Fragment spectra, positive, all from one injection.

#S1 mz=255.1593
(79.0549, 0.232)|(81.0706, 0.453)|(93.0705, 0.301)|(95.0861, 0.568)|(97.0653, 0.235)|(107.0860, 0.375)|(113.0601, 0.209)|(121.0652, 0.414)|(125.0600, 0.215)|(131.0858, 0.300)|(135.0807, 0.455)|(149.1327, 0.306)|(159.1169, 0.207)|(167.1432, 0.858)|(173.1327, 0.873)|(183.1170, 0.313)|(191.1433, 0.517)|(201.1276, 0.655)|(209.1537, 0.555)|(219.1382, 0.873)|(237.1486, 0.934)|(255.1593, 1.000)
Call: Ion formula C14H23O4+; adduct and structure open. (p = 1.00). Elutes at 4.6 min.
Peak assignments: 255.1593: C14H23O4+ (precursor); 237.1486: C14H21O3+; 219.1382: C14H19O2+; 209.1537: C13H21O2+; 201.1276: C14H17O+; 191.1433: C13H19O+; 183.1170: C14H15+; 173.1327: C13H17+; 167.1432: C11H19O+; 159.1169: C12H15+; 149.1327: C11H17+; 135.0807: C9H11O+; 131.0858: C10H11+; 125.0600: C7H9O2+; 121.0652: C8H9O+; 113.0601: C6H9O2+; 107.0860: C8H11+; 97.0653: C6H9O+; 95.0861: C7H11+; 93.0705: C7H9+; 81.0706: C6H9+; 79.0549: C6H7+

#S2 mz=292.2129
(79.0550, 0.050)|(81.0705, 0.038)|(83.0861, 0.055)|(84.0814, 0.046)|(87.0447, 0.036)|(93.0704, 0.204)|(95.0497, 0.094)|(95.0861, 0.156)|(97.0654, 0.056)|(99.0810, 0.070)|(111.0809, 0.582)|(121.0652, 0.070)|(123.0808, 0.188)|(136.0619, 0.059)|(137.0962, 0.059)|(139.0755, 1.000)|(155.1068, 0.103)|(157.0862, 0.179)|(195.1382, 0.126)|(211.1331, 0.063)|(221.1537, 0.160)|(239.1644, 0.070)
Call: Likely formula C14H26O5 ([M+NH4]+, ion C14H30NO5+). (p = 0.94). Elutes at 4.6 min.
Peak assignments: 239.1644: C14H23O3+; 221.1537: C14H21O2+; 211.1331: C12H19O3+; 195.1382: C12H19O2+; 157.0862: C8H13O3+; 155.1068: C9H15O2+; 139.0755: C8H11O2+; 137.0962: C9H13O+; 123.0808: C8H11O+; 121.0652: C8H9O+; 111.0809: C7H11O+; 99.0810: C6H11O+; 97.0654: C6H9O+; 95.0861: C7H11+; 95.0497: C6H7O+; 93.0704: C7H9+; 83.0861: C6H11+; 79.0550: C6H7+
Candidates for C14H26O5 [M+NH4]+, with the chance of each: CCCCCC(O)C1CC(O)C(CCCC(=O)O)O1 (0.15); not listed (0.85)

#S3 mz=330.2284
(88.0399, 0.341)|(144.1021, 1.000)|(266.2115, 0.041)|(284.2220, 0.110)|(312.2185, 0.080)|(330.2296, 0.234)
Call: Likely formula C17H31NO5 ([M+H]+, ion C17H32NO5+). (p = 0.73). Elutes at 4.8 min.
Peak assignments: 330.2296: C17H32NO5+ (precursor); 312.2185: C17H30NO4+; 284.2220: C16H30NO3+; 266.2115: C16H28NO2+; 144.1021: C7H14NO2+; 88.0399: C3H6NO2+

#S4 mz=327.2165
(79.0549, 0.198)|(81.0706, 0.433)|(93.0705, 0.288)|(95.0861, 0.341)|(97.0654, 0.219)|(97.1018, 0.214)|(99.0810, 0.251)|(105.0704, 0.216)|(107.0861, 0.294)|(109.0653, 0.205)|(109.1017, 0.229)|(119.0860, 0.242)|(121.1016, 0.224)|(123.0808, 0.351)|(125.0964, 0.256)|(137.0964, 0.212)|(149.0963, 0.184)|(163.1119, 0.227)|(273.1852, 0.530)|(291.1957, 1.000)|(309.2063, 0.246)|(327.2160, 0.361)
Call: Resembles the [M+H-H2O]+ spectrum of FA 18:2;O3 (m/z 311.2217); the precursor differs by +O. That gives C18H31O5+. The scaffold is a hypothesis. Elutes at 5.0 min.
Peak assignments: 327.2160: C18H31O5+ (precursor); 309.2063: C18H29O4+; 291.1957: C18H27O3+; 273.1852: C18H25O2+; 163.1119: C11H15O+; 149.0963: C10H13O+; 137.0964: C9H13O+; 125.0964: C8H13O+; 123.0808: C8H11O+; 121.1016: C9H13+; 119.0860: C9H11+; 109.1017: C8H13+; 109.0653: C7H9O+; 107.0861: C8H11+; 105.0704: C8H9+; 99.0810: C6H11O+; 97.1018: C7H13+; 97.0654: C6H9O+; 95.0861: C7H11+; 93.0705: C7H9+; 81.0706: C6H9+; 79.0549: C6H7+

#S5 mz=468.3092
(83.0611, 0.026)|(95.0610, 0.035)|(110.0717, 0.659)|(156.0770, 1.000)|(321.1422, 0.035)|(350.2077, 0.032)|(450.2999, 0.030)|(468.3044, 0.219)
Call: Likely formula C24H41N3O6 ([M+H]+, ion C24H42N3O6+). Class: Carboxylic acids and derivatives. (p = 0.97). Elutes at 4.8 min.
Peak assignments: 468.3044: C24H42N3O6+ (precursor); 156.0770: C6H10N3O2+; 110.0717: C5H8N3+

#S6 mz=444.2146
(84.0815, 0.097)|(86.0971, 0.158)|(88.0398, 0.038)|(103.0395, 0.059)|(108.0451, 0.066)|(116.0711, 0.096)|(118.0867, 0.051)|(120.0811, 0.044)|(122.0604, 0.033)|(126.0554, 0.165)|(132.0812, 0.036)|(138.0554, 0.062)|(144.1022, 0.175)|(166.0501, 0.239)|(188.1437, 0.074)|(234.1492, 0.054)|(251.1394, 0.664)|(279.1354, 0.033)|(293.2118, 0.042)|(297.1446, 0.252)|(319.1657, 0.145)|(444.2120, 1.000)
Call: Likely formula C23H29N3O6 ([M+H]+, ion C23H30N3O6+). Class: Carboxylic acids and derivatives. (p = 0.90). Elutes at 4.4 min.
Peak assignments: 444.2120: C23H30N3O6+ (precursor); 319.1657: C17H23N2O4+; 297.1446: C14H21N2O5+; 279.1354: C14H19N2O4+; 251.1394: C13H19N2O3+; 234.1492: C14H20NO2+; 188.1437: C13H18N+; 166.0501: C8H8NO3+; 144.1022: C7H14NO2+; 138.0554: C7H8NO2+; 132.0812: C9H10N+; 126.0554: C6H8NO2+; 122.0604: C7H8NO+; 120.0811: C8H10N+; 118.0867: C5H12NO2+; 116.0711: C5H10NO2+; 108.0451: C6H6NO+; 103.0395: C4H7O3+; 88.0398: C3H6NO2+; 86.0971: C5H12N+; 84.0815: C5H10N+

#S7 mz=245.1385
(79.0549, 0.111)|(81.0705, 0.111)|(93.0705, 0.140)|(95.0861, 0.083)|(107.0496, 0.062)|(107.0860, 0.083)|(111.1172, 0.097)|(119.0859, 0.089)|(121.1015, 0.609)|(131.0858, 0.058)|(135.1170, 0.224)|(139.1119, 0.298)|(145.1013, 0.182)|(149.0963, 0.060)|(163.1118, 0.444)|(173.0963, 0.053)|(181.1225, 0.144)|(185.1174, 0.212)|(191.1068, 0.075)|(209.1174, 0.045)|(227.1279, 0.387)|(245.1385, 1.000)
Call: Likely formula C12H20O5 ([M+H]+, ion C12H21O5+). (p = 0.93). Elutes at 4.7 min.
Peak assignments: 245.1385: C12H21O5+ (precursor); 227.1279: C12H19O4+; 209.1174: C12H17O3+; 191.1068: C12H15O2+; 185.1174: C10H17O3+; 181.1225: C11H17O2+; 173.0963: C12H13O+; 163.1118: C11H15O+; 149.0963: C10H13O+; 145.1013: C11H13+; 139.1119: C9H15O+; 135.1170: C10H15+; 131.0858: C10H11+; 121.1015: C9H13+; 119.0859: C9H11+; 111.1172: C8H15+; 107.0860: C8H11+; 107.0496: C7H7O+; 95.0861: C7H11+; 93.0705: C7H9+; 81.0705: C6H9+; 79.0549: C6H7+
Candidates for C12H20O5 [M+H]+, with the chance of each: Pandangolide 1a, CC1CCCCCC(O)C(=O)C(O)CC(=O)O1 (0.05); 6-[5-(carboxymethyl)oxolan-2-yl]hexanoic acid, O=C(O)CCCCCC1CCC(CC(=O)O)O1 (0.05); O=C(O)CCCCCCCC1OC(=O)CC1O (0.03); not listed (0.87)

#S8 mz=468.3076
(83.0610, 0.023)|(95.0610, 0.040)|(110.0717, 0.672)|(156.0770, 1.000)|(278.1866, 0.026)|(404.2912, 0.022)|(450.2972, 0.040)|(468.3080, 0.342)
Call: Likely formula C24H41N3O6 ([M+H]+, ion C24H42N3O6+). Class: Carboxylic acids and derivatives. (p = 0.97). Elutes at 5.0 min.
Peak assignments: 468.3080: C24H42N3O6+ (precursor); 450.2972: C24H40N3O5+; 156.0770: C6H10N3O2+; 110.0717: C5H8N3+; 95.0610: C5H7N2+

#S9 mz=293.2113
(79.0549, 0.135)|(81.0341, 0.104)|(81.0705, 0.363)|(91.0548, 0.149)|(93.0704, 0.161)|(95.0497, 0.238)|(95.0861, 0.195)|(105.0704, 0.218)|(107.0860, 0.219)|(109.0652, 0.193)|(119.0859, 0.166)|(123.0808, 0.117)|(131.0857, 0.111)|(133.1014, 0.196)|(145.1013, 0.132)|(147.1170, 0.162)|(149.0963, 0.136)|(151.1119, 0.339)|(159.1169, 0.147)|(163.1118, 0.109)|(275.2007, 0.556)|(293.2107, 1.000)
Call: Ion formula C18H29O3+; adduct and structure open. Class: Fatty Acyls. (p = 1.00). Elutes at 4.9 min.
Peak assignments: 293.2107: C18H29O3+ (precursor); 275.2007: C18H27O2+; 163.1118: C11H15O+; 159.1169: C12H15+; 151.1119: C10H15O+; 149.0963: C10H13O+; 147.1170: C11H15+; 145.1013: C11H13+; 133.1014: C10H13+; 131.0857: C10H11+; 123.0808: C8H11O+; 119.0859: C9H11+; 109.0652: C7H9O+; 107.0860: C8H11+; 105.0704: C8H9+; 95.0861: C7H11+; 95.0497: C6H7O+; 93.0704: C7H9+; 91.0548: C7H7+; 81.0705: C6H9+; 81.0341: C5H5O+; 79.0549: C6H7+

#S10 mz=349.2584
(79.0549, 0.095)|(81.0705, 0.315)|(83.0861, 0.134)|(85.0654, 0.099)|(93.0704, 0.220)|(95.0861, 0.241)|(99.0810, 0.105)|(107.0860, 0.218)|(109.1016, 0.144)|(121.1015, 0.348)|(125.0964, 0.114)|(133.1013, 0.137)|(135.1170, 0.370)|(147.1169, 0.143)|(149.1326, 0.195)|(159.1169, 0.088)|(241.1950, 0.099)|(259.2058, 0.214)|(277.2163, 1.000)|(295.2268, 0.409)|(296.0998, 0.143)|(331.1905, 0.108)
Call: Likely formula C18H36O6 ([M+H]+, ion C18H37O6+). Class: Fatty Acyls. (p = 0.96). Elutes at 4.9 min.
Peak assignments: 295.2268: C18H31O3+; 277.2163: C18H29O2+; 259.2058: C18H27O+; 159.1169: C12H15+; 149.1326: C11H17+; 147.1169: C11H15+; 135.1170: C10H15+; 133.1013: C10H13+; 125.0964: C8H13O+; 121.1015: C9H13+; 109.1016: C8H13+; 107.0860: C8H11+; 99.0810: C6H11O+; 95.0861: C7H11+; 93.0704: C7H9+; 85.0654: C5H9O+; 83.0861: C6H11+; 81.0705: C6H9+; 79.0549: C6H7+
Candidates for C18H36O6 [M+H]+, with the chance of each: 9,10,12,13-Tetrahydroxyoctadecanoic acid, CCCCCC(O)C(O)CC(O)C(O)CCCCCCCC(=O)O (0.19); O=C(O)CCCCCCCC(O)CCC(O)C(O)CCCCCO (in silico) (0.05); not listed (0.76)

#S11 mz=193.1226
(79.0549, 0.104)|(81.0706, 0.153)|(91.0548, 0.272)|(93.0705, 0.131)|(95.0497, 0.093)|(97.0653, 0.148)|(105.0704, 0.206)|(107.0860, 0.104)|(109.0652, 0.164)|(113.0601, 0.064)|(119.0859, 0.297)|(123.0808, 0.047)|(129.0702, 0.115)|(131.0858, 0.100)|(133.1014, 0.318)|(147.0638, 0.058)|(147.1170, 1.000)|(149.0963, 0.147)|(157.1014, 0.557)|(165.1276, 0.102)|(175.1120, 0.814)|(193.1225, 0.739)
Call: Ion formula C12H17O2+; adduct and structure open. May be an in-source fragment. (p = 1.00). Elutes at 4.7 min.
Peak assignments: 193.1225: C12H17O2+ (precursor); 175.1120: C12H15O+; 165.1276: C11H17O+; 157.1014: C12H13+; 149.0963: C10H13O+; 147.1170: C11H15+; 133.1014: C10H13+; 131.0858: C10H11+; 129.0702: C10H9+; 123.0808: C8H11O+; 119.0859: C9H11+; 113.0601: C6H9O2+; 109.0652: C7H9O+; 107.0860: C8H11+; 105.0704: C8H9+; 97.0653: C6H9O+; 95.0497: C6H7O+; 93.0705: C7H9+; 91.0548: C7H7+; 81.0706: C6H9+; 79.0549: C6H7+

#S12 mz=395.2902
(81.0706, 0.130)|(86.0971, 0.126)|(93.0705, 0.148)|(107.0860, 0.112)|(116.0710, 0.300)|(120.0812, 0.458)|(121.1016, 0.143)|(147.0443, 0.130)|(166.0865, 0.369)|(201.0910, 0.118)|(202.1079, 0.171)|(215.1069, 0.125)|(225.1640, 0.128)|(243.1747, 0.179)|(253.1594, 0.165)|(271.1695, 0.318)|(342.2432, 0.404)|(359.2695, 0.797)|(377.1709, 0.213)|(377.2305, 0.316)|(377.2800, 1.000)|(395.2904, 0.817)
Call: Likely formula C22H38N2O4 ([M+H]+, ion C22H39N2O4+). (p = 0.88). Elutes at 5.0 min.
Peak assignments: 395.2904: C22H39N2O4+ (precursor); 377.2800: C22H37N2O3+; 359.2695: C22H35N2O2+; 342.2432: C22H32NO2+; 215.1069: C14H15O2+; 202.1079: C9H16NO4+; 201.0910: C13H13O2+; 166.0865: C9H12NO2+; 147.0443: C9H7O2+; 121.1016: C9H13+; 120.0812: C8H10N+; 116.0710: C5H10NO2+; 107.0860: C8H11+; 93.0705: C7H9+; 86.0971: C5H12N+; 81.0706: C6H9+

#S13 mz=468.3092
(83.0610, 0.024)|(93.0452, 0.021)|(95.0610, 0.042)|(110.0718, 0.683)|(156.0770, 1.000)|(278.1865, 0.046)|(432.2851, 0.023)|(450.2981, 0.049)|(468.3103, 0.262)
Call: Likely formula C24H41N3O6 ([M+H]+, ion C24H42N3O6+). Class: Carboxylic acids and derivatives. (p = 0.96). Elutes at 4.8 min.
Peak assignments: 468.3103: C24H42N3O6+ (precursor); 450.2981: C24H40N3O5+; 278.1865: C15H24N3O2+; 156.0770: C6H10N3O2+; 110.0718: C5H8N3+; 95.0610: C5H7N2+

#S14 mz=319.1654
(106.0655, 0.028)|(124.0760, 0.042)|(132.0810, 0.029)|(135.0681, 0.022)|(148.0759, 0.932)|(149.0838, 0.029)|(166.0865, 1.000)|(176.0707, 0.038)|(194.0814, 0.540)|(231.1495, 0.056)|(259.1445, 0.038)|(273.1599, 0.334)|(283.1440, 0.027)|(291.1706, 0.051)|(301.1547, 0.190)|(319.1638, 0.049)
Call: Likely formula C17H22N2O4 ([M+H]+, ion C17H23N2O4+). (p = 0.95). Elutes at 5.0 min.
Peak assignments: 319.1638: C17H23N2O4+ (precursor); 301.1547: C17H21N2O3+; 291.1706: C16H23N2O3+; 273.1599: C16H21N2O2+; 231.1495: C14H19N2O+; 194.0814: C10H12NO3+; 166.0865: C9H12NO2+; 148.0759: C9H10NO+; 124.0760: C7H10NO+

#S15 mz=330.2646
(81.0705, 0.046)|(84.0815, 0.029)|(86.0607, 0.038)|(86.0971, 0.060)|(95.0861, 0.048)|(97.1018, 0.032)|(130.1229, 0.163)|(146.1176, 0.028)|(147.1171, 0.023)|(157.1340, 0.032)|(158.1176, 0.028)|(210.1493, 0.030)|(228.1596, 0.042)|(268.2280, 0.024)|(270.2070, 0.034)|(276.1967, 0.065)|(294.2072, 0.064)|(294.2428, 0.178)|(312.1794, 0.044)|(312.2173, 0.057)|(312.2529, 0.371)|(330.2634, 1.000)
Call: Likely formula C18H35NO4 ([M+H]+, ion C18H36NO4+). (p = 0.82). Elutes at 4.6 min.
Peak assignments: 330.2634: C18H36NO4+ (precursor); 312.2529: C18H34NO3+; 294.2428: C18H32NO2+; 270.2070: C15H28NO3+; 268.2280: C16H30NO2+; 228.1596: C12H22NO3+; 158.1176: C8H16NO2+; 147.1171: C11H15+; 146.1176: C7H16NO2+; 130.1229: C7H16NO+; 97.1018: C7H13+; 95.0861: C7H11+; 86.0971: C5H12N+; 86.0607: C4H8NO+; 84.0815: C5H10N+; 81.0705: C6H9+

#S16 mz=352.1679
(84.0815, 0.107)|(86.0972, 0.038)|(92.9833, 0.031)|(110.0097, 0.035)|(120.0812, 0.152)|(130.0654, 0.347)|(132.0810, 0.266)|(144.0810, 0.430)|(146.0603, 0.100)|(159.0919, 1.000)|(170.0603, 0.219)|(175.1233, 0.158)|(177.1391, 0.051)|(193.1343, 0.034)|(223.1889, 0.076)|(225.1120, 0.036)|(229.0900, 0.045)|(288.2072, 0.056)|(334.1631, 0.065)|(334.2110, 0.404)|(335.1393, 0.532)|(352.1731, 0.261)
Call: Formula C20H21N3O3, ion [M+H]+. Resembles Trp-Phe (NC(Cc1c[nH]c2ccccc12)C(=O)NC(Cc1ccccc1)C(=O)O) but not peak for peak; possibly an isomer. Belongs to Organic acids and derivatives > Carboxylic acids and derivatives. Elutes at 4.5 min.
Peak assignments: 335.1393: C20H19N2O3+; 170.0603: C11H8NO+; 159.0919: C10H11N2+; 146.0603: C9H8NO+; 144.0810: C10H10N+; 132.0810: C9H10N+; 130.0654: C9H8N+; 120.0812: C8H10N+

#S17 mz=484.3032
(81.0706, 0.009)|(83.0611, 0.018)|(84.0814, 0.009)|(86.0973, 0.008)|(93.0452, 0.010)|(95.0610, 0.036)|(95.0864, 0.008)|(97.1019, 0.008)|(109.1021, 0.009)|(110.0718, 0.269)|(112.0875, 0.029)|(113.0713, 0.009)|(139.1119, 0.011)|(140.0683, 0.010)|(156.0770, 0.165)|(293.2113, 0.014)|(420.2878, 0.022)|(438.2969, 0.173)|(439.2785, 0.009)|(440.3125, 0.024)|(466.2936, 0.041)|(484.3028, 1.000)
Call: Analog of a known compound (CCCCCCCCCCCC(=O)NC(Cc1c[nH]cn1)C(=O)O); mass difference +146.0579, +C6H10O4. So [M+H]+ of C24H41N3O7. The scaffold is a hypothesis. Elutes at 5.0 min.
Peak assignments: 484.3028: C24H42N3O7+ (precursor); 466.2936: C24H40N3O6+; 438.2969: C23H40N3O5+; 156.0770: C6H10N3O2+; 112.0875: C5H10N3+; 110.0718: C5H8N3+; 109.1021: C8H13+; 95.0864: C7H11+; 95.0610: C5H7N2+; 93.0452: C5H5N2+; 83.0611: C4H7N2+; 81.0706: C6H9+

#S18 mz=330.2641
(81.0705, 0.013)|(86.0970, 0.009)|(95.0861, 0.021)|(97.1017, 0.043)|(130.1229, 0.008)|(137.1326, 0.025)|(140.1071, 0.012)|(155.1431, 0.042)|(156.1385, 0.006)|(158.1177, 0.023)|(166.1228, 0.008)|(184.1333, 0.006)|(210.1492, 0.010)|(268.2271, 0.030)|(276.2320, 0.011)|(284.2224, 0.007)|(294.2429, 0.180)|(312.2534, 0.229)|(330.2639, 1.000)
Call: Likely formula C18H35NO4 ([M+H]+, ion C18H36NO4+). (p = 0.85). Elutes at 4.3 min.
Peak assignments: 330.2639: C18H36NO4+ (precursor); 312.2534: C18H34NO3+; 294.2429: C18H32NO2+; 276.2320: C18H30NO+; 268.2271: C16H30NO2+; 158.1177: C8H16NO2+; 155.1431: C10H19O+; 140.1071: C8H14NO+; 137.1326: C10H17+; 97.1017: C7H13+; 95.0861: C7H11+; 81.0705: C6H9+

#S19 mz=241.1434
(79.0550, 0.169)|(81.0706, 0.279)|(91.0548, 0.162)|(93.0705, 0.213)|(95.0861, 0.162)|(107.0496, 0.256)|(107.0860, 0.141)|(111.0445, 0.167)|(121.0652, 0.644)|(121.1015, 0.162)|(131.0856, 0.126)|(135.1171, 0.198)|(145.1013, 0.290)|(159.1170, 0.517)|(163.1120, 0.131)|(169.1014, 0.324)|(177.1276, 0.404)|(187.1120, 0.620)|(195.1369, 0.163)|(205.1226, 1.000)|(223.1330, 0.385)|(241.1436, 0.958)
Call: Likely formula C13H20O4 ([M+H]+, ion C13H21O4+). (p = 0.80). Elutes at 4.9 min.
Peak assignments: 241.1436: C13H21O4+ (precursor); 223.1330: C13H19O3+; 205.1226: C13H17O2+; 187.1120: C13H15O+; 177.1276: C12H17O+; 169.1014: C13H13+; 163.1120: C11H15O+; 159.1170: C12H15+; 145.1013: C11H13+; 135.1171: C10H15+; 131.0856: C10H11+; 121.1015: C9H13+; 121.0652: C8H9O+; 111.0445: C6H7O2+; 107.0860: C8H11+; 107.0496: C7H7O+; 95.0861: C7H11+; 93.0705: C7H9+; 91.0548: C7H7+; 81.0706: C6H9+; 79.0550: C6H7+

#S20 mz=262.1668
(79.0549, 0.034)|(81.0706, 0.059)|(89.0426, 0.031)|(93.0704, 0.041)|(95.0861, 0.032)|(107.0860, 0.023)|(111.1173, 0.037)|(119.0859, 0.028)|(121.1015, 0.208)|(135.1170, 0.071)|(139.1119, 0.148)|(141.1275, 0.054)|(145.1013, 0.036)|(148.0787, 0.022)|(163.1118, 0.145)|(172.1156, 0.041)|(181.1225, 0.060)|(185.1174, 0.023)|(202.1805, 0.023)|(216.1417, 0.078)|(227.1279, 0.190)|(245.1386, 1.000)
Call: Likely formula C12H20O5 ([M+NH4]+, ion C12H24NO5+). (p = 0.97). Elutes at 4.8 min.
Peak assignments: 245.1386: C12H21O5+; 227.1279: C12H19O4+; 181.1225: C11H17O2+; 163.1118: C11H15O+; 141.1275: C9H17O+; 139.1119: C9H15O+; 135.1170: C10H15+; 121.1015: C9H13+; 93.0704: C7H9+; 81.0706: C6H9+

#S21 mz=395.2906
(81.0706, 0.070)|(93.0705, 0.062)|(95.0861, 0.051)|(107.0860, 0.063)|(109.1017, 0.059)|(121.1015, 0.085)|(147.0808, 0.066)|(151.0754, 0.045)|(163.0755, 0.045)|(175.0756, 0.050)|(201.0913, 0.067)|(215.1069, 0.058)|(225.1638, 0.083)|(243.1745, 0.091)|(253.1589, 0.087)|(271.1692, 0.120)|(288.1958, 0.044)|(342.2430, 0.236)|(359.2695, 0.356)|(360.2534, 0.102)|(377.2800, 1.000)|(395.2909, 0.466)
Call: Likely formula C22H38N2O4 ([M+H]+, ion C22H39N2O4+). (p = 0.92). Elutes at 4.8 min.
Peak assignments: 395.2909: C22H39N2O4+ (precursor); 377.2800: C22H37N2O3+; 360.2534: C22H34NO3+; 359.2695: C22H35N2O2+; 342.2430: C22H32NO2+; 215.1069: C14H15O2+; 201.0913: C13H13O2+; 175.0756: C11H11O2+; 163.0755: C10H11O2+; 151.0754: C9H11O2+; 147.0808: C10H11O+; 121.1015: C9H13+; 109.1017: C8H13+; 107.0860: C8H11+; 95.0861: C7H11+; 93.0705: C7H9+; 81.0706: C6H9+

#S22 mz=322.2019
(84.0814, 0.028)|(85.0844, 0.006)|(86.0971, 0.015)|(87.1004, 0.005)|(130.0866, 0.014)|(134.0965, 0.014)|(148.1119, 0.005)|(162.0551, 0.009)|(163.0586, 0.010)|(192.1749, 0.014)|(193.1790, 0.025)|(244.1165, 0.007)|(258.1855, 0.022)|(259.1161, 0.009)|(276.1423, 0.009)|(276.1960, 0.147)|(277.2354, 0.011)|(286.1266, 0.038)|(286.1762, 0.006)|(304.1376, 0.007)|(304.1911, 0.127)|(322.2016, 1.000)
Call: Likely formula C18H27NO4 ([M+H]+, ion C18H28NO4+). (p = 0.83). Elutes at 4.5 min.
Peak assignments: 322.2016: C18H28NO4+ (precursor); 304.1911: C18H26NO3+; 276.1960: C17H26NO2+; 258.1855: C17H24NO+; 192.1749: C13H22N+; 162.0551: C9H8NO2+; 134.0965: C9H12N+; 130.0866: C6H12NO2+; 86.0971: C5H12N+; 84.0814: C5H10N+
Candidates for C18H27NO4 [M+H]+, with the chance of each: CC(C)(C)c1ccc(CCCNC(CCC(=O)O)C(=O)O)cc1 (0.16); not listed (0.84)

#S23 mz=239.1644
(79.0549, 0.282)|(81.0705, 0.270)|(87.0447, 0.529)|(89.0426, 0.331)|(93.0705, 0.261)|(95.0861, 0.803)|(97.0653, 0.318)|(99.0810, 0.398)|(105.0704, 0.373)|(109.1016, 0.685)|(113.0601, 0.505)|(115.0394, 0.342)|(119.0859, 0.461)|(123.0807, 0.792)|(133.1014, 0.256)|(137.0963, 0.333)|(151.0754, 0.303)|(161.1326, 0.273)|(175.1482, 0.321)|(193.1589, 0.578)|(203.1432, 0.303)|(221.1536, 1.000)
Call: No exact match. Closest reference: 5-hydroxyculmorin, CC1(C)C(O)CCC2(C)C3C(O)CC2(C)C(O)C31 ([M+H-H2O]+ 237.1849), shifted by +1.9793 (+O -CH2). Ion formula C14H23O3+. The link is tentative. Elutes at 4.7 min.
Peak assignments: 221.1536: C14H21O2+; 203.1432: C14H19O+; 193.1589: C13H21O+; 175.1482: C13H19+; 161.1326: C12H17+; 151.0754: C9H11O2+; 137.0963: C9H13O+; 133.1014: C10H13+; 123.0807: C8H11O+; 119.0859: C9H11+; 113.0601: C6H9O2+; 109.1016: C8H13+; 105.0704: C8H9+; 99.0810: C6H11O+; 97.0653: C6H9O+; 95.0861: C7H11+; 93.0705: C7H9+; 87.0447: C4H7O2+; 81.0705: C6H9+; 79.0549: C6H7+

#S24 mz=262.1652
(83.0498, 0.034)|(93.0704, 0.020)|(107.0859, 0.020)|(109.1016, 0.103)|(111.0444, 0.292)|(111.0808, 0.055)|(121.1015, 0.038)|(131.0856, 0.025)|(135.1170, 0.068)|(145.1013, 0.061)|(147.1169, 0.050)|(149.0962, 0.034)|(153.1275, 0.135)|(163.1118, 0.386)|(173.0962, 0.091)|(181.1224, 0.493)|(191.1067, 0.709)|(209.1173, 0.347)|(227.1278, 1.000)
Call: Likely formula C12H20O5 ([M+NH4]+, ion C12H24NO5+). (p = 0.99). Elutes at 5.0 min.
Peak assignments: 227.1278: C12H19O4+; 209.1173: C12H17O3+; 191.1067: C12H15O2+; 181.1224: C11H17O2+; 173.0962: C12H13O+; 163.1118: C11H15O+; 153.1275: C10H17O+; 147.1169: C11H15+; 145.1013: C11H13+; 135.1170: C10H15+; 111.0808: C7H11O+; 111.0444: C6H7O2+; 109.1016: C8H13+
Candidates for C12H20O5 [M+NH4]+, with the chance of each: 4-Oxododecanedioic acid, O=C(O)CCCCCCCC(=O)CCC(=O)O (0.30); 6-Oxododecanedioic acid, O=C(O)CCCCCC(=O)CCCCC(=O)O (0.04); not listed (0.66)

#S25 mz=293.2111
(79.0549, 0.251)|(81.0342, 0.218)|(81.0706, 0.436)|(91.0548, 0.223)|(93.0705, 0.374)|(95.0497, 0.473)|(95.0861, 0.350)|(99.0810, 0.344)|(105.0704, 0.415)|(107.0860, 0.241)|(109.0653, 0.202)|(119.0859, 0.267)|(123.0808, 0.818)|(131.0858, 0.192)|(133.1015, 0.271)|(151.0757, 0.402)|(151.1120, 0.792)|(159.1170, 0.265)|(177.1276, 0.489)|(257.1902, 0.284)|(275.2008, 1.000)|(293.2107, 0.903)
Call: C18H28O3, [M+H]+: 8-[3-oxo-2-[(E)-pent-2-enyl]cyclopenten-1-yl]octanoic acid or an isomer (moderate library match). C1CC(=O)C(CC=CCC)=C1CCCCCCCC(=O)O. (Lipids and lipid-like molecules / Fatty Acyls). Elutes at 5.0 min.
Peak assignments: 293.2107: C18H29O3+ (precursor); 275.2008: C18H27O2+; 257.1902: C18H25O+; 177.1276: C12H17O+; 159.1170: C12H15+; 133.1015: C10H13+; 131.0858: C10H11+; 123.0808: C8H11O+; 119.0859: C9H11+; 109.0653: C7H9O+; 107.0860: C8H11+; 105.0704: C8H9+; 95.0861: C7H11+; 95.0497: C6H7O+; 93.0705: C7H9+; 91.0548: C7H7+; 81.0706: C6H9+; 79.0549: C6H7+

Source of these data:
Organism: Mus musculus
Acquired on: Q Exactive
Preparation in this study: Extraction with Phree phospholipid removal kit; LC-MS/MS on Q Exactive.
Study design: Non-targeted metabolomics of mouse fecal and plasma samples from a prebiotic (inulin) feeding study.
Extract: Phree phospholipid removal kit
Treatment: inulin prebiotic
Material: feces
Project: Plasma and Fecal Samples
Accession: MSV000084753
